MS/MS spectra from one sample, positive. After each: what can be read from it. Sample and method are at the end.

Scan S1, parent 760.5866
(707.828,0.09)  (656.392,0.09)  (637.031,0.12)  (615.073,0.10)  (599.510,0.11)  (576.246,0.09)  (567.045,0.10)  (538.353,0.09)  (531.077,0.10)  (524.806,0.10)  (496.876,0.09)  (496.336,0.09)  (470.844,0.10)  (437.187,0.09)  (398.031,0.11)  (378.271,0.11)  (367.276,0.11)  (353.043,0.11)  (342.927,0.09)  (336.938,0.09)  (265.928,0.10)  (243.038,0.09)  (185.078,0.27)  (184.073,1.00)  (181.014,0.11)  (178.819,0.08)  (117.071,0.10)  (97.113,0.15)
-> Fragment formulas: 538.353 C26H53NO8P+, 496.336 C24H51NO7P+, 181.014 C8H5O5+, 117.071 C9H9+. [M+H]+ of PC 34:1, C42H82NO8P (rule-based lipid annotation). Only the total of carbons and double bonds is known. Observed at 6.2 min.

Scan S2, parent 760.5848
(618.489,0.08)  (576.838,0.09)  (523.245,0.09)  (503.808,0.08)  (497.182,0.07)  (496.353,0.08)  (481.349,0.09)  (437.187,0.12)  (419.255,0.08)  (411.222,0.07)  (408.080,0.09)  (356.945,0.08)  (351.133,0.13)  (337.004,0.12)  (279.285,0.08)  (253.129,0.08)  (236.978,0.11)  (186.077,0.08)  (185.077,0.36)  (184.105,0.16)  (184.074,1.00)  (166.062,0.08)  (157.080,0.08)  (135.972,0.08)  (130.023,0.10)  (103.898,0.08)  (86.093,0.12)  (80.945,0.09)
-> Level 3: PC 34:1 | C42H82NO8P | [M+H]+. Sum composition; the individual chains are not resolved. Observed at 6.4 min.

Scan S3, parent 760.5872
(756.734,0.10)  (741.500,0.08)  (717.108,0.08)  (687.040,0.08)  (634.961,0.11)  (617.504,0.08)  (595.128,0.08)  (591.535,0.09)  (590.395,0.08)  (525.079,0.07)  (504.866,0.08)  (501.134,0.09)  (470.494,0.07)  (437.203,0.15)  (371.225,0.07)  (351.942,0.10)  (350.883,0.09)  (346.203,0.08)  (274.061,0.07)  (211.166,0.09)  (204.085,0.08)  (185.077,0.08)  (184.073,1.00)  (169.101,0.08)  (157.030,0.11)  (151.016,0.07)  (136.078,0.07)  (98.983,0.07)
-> Main product ions: 591.535 C38H71O4+, 169.101 C13H13+. PC 34:1, C42H82NO8P, [M+H]+; phosphatidylcholine by its class-specific fragments. Observed at 6.2 min.

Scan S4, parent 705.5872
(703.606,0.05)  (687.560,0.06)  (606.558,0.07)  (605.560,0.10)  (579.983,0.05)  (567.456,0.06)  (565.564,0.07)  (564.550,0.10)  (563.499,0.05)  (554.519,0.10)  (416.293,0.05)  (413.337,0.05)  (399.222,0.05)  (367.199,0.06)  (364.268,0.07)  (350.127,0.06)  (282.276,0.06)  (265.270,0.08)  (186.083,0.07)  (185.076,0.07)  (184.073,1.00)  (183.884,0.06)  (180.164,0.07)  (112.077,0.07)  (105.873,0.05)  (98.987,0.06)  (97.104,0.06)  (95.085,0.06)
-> Fragments are those of a sphingomyelin. Mass fits SM 34:0;O2, C39H81N2O6P, as [M+H]+. Observed at 8.9 min.

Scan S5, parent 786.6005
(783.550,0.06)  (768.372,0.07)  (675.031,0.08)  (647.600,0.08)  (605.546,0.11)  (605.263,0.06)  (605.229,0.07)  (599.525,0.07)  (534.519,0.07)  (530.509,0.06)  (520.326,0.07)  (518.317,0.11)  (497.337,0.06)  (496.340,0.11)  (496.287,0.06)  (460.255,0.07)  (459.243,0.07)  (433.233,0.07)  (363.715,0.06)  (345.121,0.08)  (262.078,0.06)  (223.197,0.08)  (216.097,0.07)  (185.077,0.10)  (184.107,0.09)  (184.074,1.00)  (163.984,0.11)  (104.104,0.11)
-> [M+H]+ of PC 36:2, C44H84NO8P (rule-based lipid annotation). Only the total of carbons and double bonds is known. Observed at 6.7 min.

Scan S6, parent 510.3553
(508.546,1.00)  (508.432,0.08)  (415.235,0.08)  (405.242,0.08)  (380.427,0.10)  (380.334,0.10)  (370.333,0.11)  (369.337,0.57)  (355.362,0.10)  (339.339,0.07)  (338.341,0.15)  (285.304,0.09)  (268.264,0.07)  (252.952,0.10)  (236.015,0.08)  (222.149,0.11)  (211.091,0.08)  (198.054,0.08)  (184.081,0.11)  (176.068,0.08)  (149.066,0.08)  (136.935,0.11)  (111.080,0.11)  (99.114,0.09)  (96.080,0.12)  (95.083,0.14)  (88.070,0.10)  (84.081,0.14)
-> [M+H]+ of LPE 20:0, C25H52NO7P (rule-based lipid annotation). Observed at 8.1 min.

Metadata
Source given for the study: Homo sapiens
Mass spectrometer: maXis
Preparation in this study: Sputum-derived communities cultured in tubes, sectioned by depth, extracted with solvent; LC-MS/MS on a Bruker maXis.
Run details: material: sputum culture section
Project: 3D WinCF Tubes
Keywords: cystic fibrosis
